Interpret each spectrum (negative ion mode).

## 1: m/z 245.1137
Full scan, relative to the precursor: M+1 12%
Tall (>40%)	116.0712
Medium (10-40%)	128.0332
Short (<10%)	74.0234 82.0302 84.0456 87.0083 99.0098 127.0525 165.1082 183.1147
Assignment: The ion is C10H17N2O5-. Likely class: Carboxylic acids and derivatives. tR 6.3 min.
Fragment ions: 82.0302 C4H4NO-; 84.0456 C4H6NO-; 87.0083 C3H3O3-; 116.0712 C5H10NO2-; 183.1147 C9H15N2O2-

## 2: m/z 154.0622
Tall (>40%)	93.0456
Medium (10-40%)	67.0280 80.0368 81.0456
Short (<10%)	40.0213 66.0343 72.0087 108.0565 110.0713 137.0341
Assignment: [M-H]-, C6H9N3O2, c1(CC(N)C(=O)O)cnc[nH]1, histidine [level 2]. tR 6.3 min.
Fragment ions: 66.0343 C4H4N-; 72.0087 C2H2NO2-; 81.0456 C4H5N2- from *Cc1cnc[nH]1; 93.0456 C5H5N2-; 108.0565 C5H6N3-; 110.0713 C5H8N3-

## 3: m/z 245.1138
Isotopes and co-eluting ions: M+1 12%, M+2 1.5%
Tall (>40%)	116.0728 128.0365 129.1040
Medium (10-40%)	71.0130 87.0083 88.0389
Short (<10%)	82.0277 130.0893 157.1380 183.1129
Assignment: The ion is C10H17N2O5-. tR 6.4 min.
Fragment ions: 71.0130 C3H3O2-; 87.0083 C3H3O3-; 116.0728 C5H10NO2-; 129.1040 C6H13N2O-; 183.1129 C9H15N2O2-

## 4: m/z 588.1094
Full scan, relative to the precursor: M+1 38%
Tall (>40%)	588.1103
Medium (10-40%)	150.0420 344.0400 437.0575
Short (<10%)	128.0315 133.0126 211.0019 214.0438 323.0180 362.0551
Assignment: The ion is C19H23N7O13P-. tR 6.4 min.
Fragment ions: 150.0420 C5H4N5O-; 588.1103 precursor

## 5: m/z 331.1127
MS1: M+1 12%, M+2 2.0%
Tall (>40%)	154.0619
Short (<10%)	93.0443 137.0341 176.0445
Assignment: Putatively histidine (C6H9N3O2, [2M+Na-2H]-): NC(Cc1cnc[nH]1)C(=O)O. Compound class: Organic acids and derivatives > Carboxylic acids and derivatives. tR 6.5 min.
Fragment ions: 93.0443 C3H6N2Na-; 154.0619 C6H8N3O2-; 176.0445 C6H7N3NaO2-

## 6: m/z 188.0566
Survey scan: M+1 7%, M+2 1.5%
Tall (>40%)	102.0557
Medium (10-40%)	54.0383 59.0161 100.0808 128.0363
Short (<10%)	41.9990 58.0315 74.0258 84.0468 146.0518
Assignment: Tentative composition C7H10NO5-. This ion alone may not settle the call. tR 6.6 min.
Fragment ions: 74.0258 C2H4NO2-; 102.0557 C4H8NO2-; 128.0363 C5H6NO3-

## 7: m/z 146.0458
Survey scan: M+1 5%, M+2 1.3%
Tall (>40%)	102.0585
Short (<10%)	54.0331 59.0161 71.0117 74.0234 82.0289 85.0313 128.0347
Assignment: Neutral formula C5H9NO4 ([M-H]-); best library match glutamic acid, SMILES NC(CCC(=O)O)C(=O)O. Compound class: Organic acids and derivatives > Carboxylic acids and derivatives. tR 6.6 min.
Fragment ions: 74.0234 C2H4NO2- glycinate; 128.0347 C5H6NO3-

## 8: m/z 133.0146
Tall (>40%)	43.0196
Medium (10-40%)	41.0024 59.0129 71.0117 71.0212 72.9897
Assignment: The ion is C4H5O5-. tR 6.8 min.
Fragment ions: 41.0024 C2HO-; 43.0196 C2H3O-; 59.0129 C2H3O2-

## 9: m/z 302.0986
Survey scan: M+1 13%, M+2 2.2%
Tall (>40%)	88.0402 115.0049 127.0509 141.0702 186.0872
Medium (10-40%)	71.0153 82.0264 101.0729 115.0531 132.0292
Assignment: Ion C11H16N3O7-, likely [M-H]- of C11H17N3O7; structure open. tR 6.8 min.
Fragment ions: 88.0402 C3H6NO2-; 101.0729 C4H9N2O-; 127.0509 C5H7N2O2-; 132.0292 C4H6NO4-; 186.0872 C7H12N3O3-
Ranked candidates for C11H17N3O7 [M-H]-: CC(=O)NC(CCC(N)=O)C(=O)NC(CC(=O)O)C(=O)O (in silico) 0.21; not listed 0.79

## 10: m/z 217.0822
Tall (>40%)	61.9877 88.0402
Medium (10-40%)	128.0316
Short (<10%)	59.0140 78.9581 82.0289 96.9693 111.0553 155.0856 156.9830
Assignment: The ion is C8H13N2O5-. Likely class: Carboxylic acids and derivatives. tR 6.9 min.
Fragment ions: 59.0140 C2H3O2-; 82.0289 C4H4NO-; 88.0402 C3H6NO2-

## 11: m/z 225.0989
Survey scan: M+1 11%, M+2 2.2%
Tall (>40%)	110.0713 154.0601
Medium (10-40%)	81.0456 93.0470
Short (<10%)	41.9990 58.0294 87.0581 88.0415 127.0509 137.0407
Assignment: The ion is C9H13N4O3-. Likely class: Carboxylic acids and derivatives. tR 6.9 min.
Fragment ions: 41.9990 CNO-; 58.0294 C2H4NO-; 81.0456 C4H5N2-; 88.0415 C3H6NO2-; 93.0470 C5H5N2-; 110.0713 C5H8N3-; 127.0509 C5H7N2O2-

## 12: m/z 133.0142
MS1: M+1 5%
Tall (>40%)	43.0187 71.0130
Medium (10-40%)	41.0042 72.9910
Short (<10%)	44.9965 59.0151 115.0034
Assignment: Level 2: Malic acid | C4H6O5 | [M-H]- | O=C(O)CC(O)C(=O)O. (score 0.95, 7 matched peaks). tR 6.9 min.
Fragment ions: 41.0042 C2HO-; 43.0187 C2H3O-; 59.0151 C2H3O2- acetate or sugar cross-ring ion; 71.0130 C3H3O2-; 115.0034 C4H3O4-

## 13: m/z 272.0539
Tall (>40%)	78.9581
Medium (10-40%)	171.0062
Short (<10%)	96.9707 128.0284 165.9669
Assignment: Ion C7H15NO8P-, likely [M-H]- of C7H16NO8P; structure open. tR 6.9 min.
Fragment ions: 78.9581 O3P-; 171.0062 C3H8O6P-

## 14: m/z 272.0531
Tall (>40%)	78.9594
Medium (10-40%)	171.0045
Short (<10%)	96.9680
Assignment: Ion C7H15NO8P-, likely [M-H]- of C7H16NO8P; structure open. tR 6.9 min.
Fragment ions: 78.9594 O3P-

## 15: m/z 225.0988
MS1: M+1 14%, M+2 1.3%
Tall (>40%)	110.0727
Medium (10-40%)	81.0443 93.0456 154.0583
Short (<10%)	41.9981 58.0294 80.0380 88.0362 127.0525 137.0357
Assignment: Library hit: Carnosine; C9H14N4O3; [M-H]-; NCCC(O)=NC(Cc1cnc[nH]1)C(=O)O. Belongs to Organic acids and derivatives / Peptidomimetics. tR 6.9 min.
Fragment ions: 58.0294 C2H4NO-; 93.0456 C5H5N2-; 110.0727 C5H8N3-; 137.0357 C6H5N2O2- from *C(Cc1cnc[nH]1)C(=O)O

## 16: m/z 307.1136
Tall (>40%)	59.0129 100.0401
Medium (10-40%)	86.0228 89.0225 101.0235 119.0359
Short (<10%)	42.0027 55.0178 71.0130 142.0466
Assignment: Ion C11H19N2O8-, likely [M-H]- of C11H20N2O8; structure open. Likely class: Organooxygen compounds. tR 6.9 min.
Fragment ions: 59.0129 C2H3O2-; 71.0130 C3H3O2-; 100.0401 C4H6NO2-; 101.0235 C4H5O3-; 119.0359 C4H7O4-
Ranked candidates for C11H20N2O8 [M-H]-: Tn Antigen, CC(=O)NC1C(OCC(N)C(=O)O)OC(CO)C(O)C1O 0.25; not listed 0.75

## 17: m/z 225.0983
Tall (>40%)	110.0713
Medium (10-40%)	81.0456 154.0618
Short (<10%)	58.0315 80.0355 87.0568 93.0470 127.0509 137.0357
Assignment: Neutral formula C9H14N4O3 ([M-H]-); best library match Carnosine, SMILES NCCC(O)=NC(Cc1cnc[nH]1)C(=O)O. (Organic acids and derivatives / Peptidomimetics). tR 6.9 min.
Fragment ions: 80.0355 CH6NO3-; 81.0456 C4H5N2- from *Cc1cnc[nH]1; 87.0568 C3H7N2O-; 93.0470 C5H5N2-; 110.0713 C5H8N3-; 127.0509 C5H7N2O2-; 137.0357 C6H5N2O2- from *C(Cc1cnc[nH]1)C(=O)O; 154.0618 C6H8N3O2-

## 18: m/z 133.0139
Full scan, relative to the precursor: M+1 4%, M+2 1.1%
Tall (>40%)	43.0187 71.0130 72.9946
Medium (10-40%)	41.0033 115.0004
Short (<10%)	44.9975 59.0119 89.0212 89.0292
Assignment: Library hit: Malic acid; C4H6O5; [M-H]-; O=C(O)CC(O)C(=O)O. Belongs to Organic acids and derivatives > Hydroxy acids and derivatives. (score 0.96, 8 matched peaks). tR 7.0 min.
Fragment ions: 41.0033 C2HO-; 43.0187 C2H3O-; 44.9975 CHO2-; 71.0130 C3H3O2-

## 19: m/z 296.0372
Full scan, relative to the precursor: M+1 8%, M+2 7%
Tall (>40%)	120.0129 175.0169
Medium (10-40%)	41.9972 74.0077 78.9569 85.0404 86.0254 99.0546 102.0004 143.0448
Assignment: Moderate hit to Cystinylglycine, NC(CSSCC(N)C(=O)NCC(=O)O)C(=O)O; C8H15N3O5S2 as [M-H]-. The formula is firmer than the structure. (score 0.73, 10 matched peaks). tR 7.2 min.
Fragment ions: 74.0077 C2H4NS-; 85.0404 C3H5N2O-; 86.0254 C3H4NO2-; 120.0129 C3H6NO2S-; 143.0448 C5H7N2O3-; 175.0169 C5H7N2O3S-

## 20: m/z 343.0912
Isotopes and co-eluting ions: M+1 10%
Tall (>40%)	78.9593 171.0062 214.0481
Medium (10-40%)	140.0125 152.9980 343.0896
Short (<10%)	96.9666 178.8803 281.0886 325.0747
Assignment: Ion C10H20N2O9P-, likely [M-H]- of C10H21N2O9P; structure open. Likely class: Carboxylic acids and derivatives. tR 7.2 min.
Fragment ions: 78.9593 O3P-; 140.0125 C2H7NO4P-; 171.0062 C3H8O6P-; 214.0481 C5H13NO6P-; 343.0896 precursor
Ranked candidates for C10H21N2O9P [M-H]-: NC(CCC(=O)NCCOP(=O)(O)OCC(O)CO)C(=O)O (in silico) 0.20; NC(=O)CCC(NCCOP(=O)(O)OCC(O)CO)C(=O)O (in silico) 0.03; not listed 0.77

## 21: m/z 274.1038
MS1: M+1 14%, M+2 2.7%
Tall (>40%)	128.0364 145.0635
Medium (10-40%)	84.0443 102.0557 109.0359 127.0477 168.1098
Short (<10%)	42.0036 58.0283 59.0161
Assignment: The ion is C10H16N3O6-. Likely class: Carboxylic acids and derivatives. tR 7.2 min.
Fragment ions: 84.0443 C4H6NO-; 102.0557 C4H8NO2-; 128.0364 C5H6NO3-

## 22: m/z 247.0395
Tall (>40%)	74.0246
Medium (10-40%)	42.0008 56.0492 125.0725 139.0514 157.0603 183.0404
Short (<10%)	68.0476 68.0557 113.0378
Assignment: Ion C8H11N2O5S-, likely [M-H]- of C8H12N2O5S; structure open. tR 7.3 min.
Fragment ions: 56.0492 C3H6N-; 74.0246 C2H4NO2-; 125.0725 C6H9N2O-; 139.0514 C6H7N2O2-; 157.0603 C6H9N2O3-; 183.0404 C7H7N2O4-

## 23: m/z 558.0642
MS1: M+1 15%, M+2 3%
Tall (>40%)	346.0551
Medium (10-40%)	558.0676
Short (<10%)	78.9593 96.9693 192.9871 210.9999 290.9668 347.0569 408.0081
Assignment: [M-H]- of Adenosine 5'-diphosphoribose (C15H23N5O14P2); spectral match. Nc1ncnc2c1ncn2C1OC(COP(=O)(O)OP(=O)(O)OCC(O)C(O)C(O)C=O)C(O)C1O Isomers are not excluded. tR 7.3 min.
Fragment ions: 78.9593 O3P- metaphosphate; 96.9693 H2O4P- dihydrogen phosphate; 558.0676 precursor

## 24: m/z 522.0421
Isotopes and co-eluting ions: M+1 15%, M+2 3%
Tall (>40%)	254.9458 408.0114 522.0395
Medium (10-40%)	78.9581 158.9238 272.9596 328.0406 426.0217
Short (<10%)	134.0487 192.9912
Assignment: Ion C15H18N5O12P2-, likely [M-H]- of C15H19N5O12P2; structure open. Likely class: Purine nucleotides. tR 7.3 min.
Fragment ions: 78.9581 O3P-; 408.0114 C10H12N5O9P2-; 426.0217 C10H14N5O10P2-; 522.0395 precursor
Ranked candidates for C15H19N5O12P2 [M-H]-: Nc1ncnc2c1ncn2C1OC(COP(=O)(O)OP(=O)(O)OCC2C=CC(=O)O2)C(O)C1O (in silico) 0.16; not listed 0.84

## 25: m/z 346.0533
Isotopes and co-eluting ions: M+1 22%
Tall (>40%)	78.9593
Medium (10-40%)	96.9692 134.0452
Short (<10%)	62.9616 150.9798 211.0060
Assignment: [M-H]-, C10H14N5O7P, Nc1ncnc2c1ncn2C1OC(COP(=O)(O)O)C(O)C1O, adenosine 5'-monophosphate [level 2] Ambiguous: 3'-AMP (Nc1ncnc2c1ncn2C1OC(CO)C(OP(=O)(O)O)C1O) fits too. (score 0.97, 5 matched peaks). tR 7.3 min.
Fragment ions: 78.9593 O3P-; 96.9692 H2O4P-; 134.0452 C4H8NO4-; 150.9798 C3H4O5P-

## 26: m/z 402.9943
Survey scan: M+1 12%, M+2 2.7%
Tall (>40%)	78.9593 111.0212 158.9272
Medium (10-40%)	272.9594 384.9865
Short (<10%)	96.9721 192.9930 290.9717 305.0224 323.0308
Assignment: [M-H]-, C9H14N2O12P2, O=c1ccn(C2OC(COP(=O)(O)OP(=O)(O)O)C(O)C2O)c(=O)[nH]1, Uridine 5'-diphosphate [level 2] A positional isomer or stereoisomer could give the same spectrum. (Nucleosides, nucleotides, and analogues / Pyrimidine nucleotides). tR 7.4 min.
Fragment ions: 78.9593 O3P- metaphosphate; 111.0212 C2H8O3P-; 192.9930 C4H7N2O3P2-; 384.9865 C9H11N2O11P2-

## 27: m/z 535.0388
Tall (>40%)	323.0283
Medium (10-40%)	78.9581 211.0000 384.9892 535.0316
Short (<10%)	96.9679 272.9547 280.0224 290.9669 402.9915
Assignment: Ion C14H21N2O16P2-, likely [M-H]- of C14H22N2O16P2; structure open. Likely class: Pyrimidine nucleotides. tR 7.4 min.
Fragment ions: 78.9581 O3P-; 535.0316 precursor
Ranked candidates for C14H22N2O16P2 [M-H]-: UDP-xylose, O=c1nc(O)ccn1C1OC(COP(=O)(O)OP(=O)(O)OC2OCC(O)C(O)C2O)C(O)C1O 0.30; O=c1ccn(C2OC(COP(=O)(O)OP(=O)(O)OC3OC(CO)C(O)C3O)C(O)C2O)c(=O)[nH]1 0.21; Uridine 5'-(alpha-apio-furanosyl pyrophosphate), O=c1ccn(C2OC(COP(=O)(O)OP(=O)(O)OC3OCC(O)(CO)C3O)C(O)C2O)c(=O)[nH]1 0.07; O=c1ccn(C2OC(COP(=O)(O)OP(=O)(O)OCC3OC(O)C(O)C3O)C(O)C2O)c(=O)[nH]1 0.03; not listed 0.39

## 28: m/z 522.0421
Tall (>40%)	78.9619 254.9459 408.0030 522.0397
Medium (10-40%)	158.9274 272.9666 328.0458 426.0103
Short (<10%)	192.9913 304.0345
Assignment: Ion C15H18N5O12P2-, likely [M-H]- of C15H19N5O12P2; structure open. tR 7.4 min.
Ranked candidates for C15H19N5O12P2 [M-H]-: Nc1ncnc2c1ncn2C1OC(COP(=O)(O)OP(=O)(O)OCC2C=CC(=O)O2)C(O)C1O (in silico) 0.16; not listed 0.84

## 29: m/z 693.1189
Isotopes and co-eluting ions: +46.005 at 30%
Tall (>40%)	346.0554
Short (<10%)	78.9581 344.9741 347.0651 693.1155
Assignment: The ion is C20H27N10O14P2-. Likely class: Purine nucleotides. This ion alone may not settle the call. tR 7.4 min.

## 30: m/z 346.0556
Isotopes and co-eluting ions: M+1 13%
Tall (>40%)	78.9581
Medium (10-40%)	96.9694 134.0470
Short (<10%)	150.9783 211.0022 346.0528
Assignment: Neutral formula C10H14N5O7P ([M-H]-); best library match adenosine 5'-monophosphate, SMILES Nc1ncnc2c1ncn2C1OC(COP(=O)(O)O)C(O)C1O. Could also be 3'-AMP (Nc1ncnc2c1ncn2C1OC(CO)C(OP(=O)(O)O)C1O). tR 7.4 min.
Fragment ions: 78.9581 O3P-; 96.9694 H2O4P-; 134.0470 C5H4N5-; 346.0528 precursor

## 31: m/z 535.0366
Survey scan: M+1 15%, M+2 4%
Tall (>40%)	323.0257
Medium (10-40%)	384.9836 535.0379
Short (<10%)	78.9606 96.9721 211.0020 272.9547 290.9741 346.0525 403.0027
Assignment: The ion is C14H21N2O16P2-. Likely class: Pyrimidine nucleotides. tR 7.5 min.
Fragment ions: 346.0525 C9H17NO11P-; 535.0379 precursor

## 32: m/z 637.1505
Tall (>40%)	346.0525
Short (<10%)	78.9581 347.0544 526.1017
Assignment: Ion C21H30N6O15P-, likely [M-H]- of C21H31N6O15P; structure open. Likely class: Purine nucleotides. tR 7.5 min.
Ranked candidates for C21H31N6O15P [M-H]-: CC(=O)NC1C(O)CC(OP(=O)(O)OCC2OC(n3cnc4c(N)ncnc43)C(O)C2O)(C(=O)O)OC1C(O)C(O)CO (in silico) 0.17; not listed 0.83

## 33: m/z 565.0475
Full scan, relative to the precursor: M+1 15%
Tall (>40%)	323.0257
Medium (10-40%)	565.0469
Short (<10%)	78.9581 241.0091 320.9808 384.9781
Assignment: C15H24N2O17P2, seen as [M-H]-. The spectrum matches Uridine diphosphate glucose, O=c1ccn(C2OC(COP(=O)(O)OP(=O)(O)OC3OC(CO)C(O)C(O)C3O)C(O)C2O)c(=O)[nH]1 (MSI level 2). Stereochemistry is not determined. Belongs to Pyrimidine nucleotides. tR 7.5 min.
Fragment ions: 78.9581 O3P-; 565.0469 precursor

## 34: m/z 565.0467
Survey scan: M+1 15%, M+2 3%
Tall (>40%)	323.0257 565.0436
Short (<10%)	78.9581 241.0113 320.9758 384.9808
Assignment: Neutral formula C15H24N2O17P2 ([M-H]-); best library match Uridine diphosphate glucose, SMILES c1cc(=O)[nH]c(=O)n1C1OC(COP(=O)(O)OP(=O)(O)OC2OC(CO)C(O)C(O)C2O)C(O)C1O. Regioisomers cannot be ruled out by MS2. tR 7.5 min.
Fragment ions: 78.9581 O3P-; 565.0436 precursor

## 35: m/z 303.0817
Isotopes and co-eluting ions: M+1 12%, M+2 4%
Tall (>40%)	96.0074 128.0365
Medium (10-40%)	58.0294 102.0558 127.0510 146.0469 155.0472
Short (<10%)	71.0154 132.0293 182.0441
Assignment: [M-H]- of C11H16N2O8. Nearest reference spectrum spaglumic acid, CC(=O)NC(CC(=O)O)C(=O)NC(CCC(=O)O)C(=O)O; the fit is partial, so an isomer is as likely. tR 7.6 min.
Fragment ions: 58.0294 C2H4NO-; 102.0558 C4H8NO2-; 146.0469 C5H8NO4-; 155.0472 C6H7N2O3-

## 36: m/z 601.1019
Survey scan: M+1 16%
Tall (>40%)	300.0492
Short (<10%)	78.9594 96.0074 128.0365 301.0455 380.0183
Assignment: The ion is C16H31N2O18P2-. Likely class: Organooxygen compounds. tR 7.6 min.
Fragment ions: 78.9594 O3P-

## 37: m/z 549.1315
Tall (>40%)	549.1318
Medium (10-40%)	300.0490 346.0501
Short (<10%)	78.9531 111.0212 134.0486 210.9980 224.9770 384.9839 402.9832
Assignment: The ion is C17H30N2O16P-. Likely class: Organooxygen compounds. This ion alone may not settle the call. tR 7.7 min.
Fragment ions: 111.0212 C2H8O3P-; 549.1318 precursor

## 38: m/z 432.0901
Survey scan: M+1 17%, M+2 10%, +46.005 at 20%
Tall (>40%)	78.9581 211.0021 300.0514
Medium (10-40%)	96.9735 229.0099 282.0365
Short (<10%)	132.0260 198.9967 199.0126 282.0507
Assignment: Ion C13H23NO13P-, likely [M-H]- of C13H24NO13P; structure open. Likely class: Organooxygen compounds. tR 7.7 min.
Fragment ions: 78.9581 O3P-; 229.0099 C5H10O8P-; 282.0365 C8H13NO8P-

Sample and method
Organism: Homo sapiens
Instrument: ABI Sciex 6600 TripleTOF
Strain: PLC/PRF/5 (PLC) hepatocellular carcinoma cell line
Genotype: wild type
Material: Cultured cells
Sample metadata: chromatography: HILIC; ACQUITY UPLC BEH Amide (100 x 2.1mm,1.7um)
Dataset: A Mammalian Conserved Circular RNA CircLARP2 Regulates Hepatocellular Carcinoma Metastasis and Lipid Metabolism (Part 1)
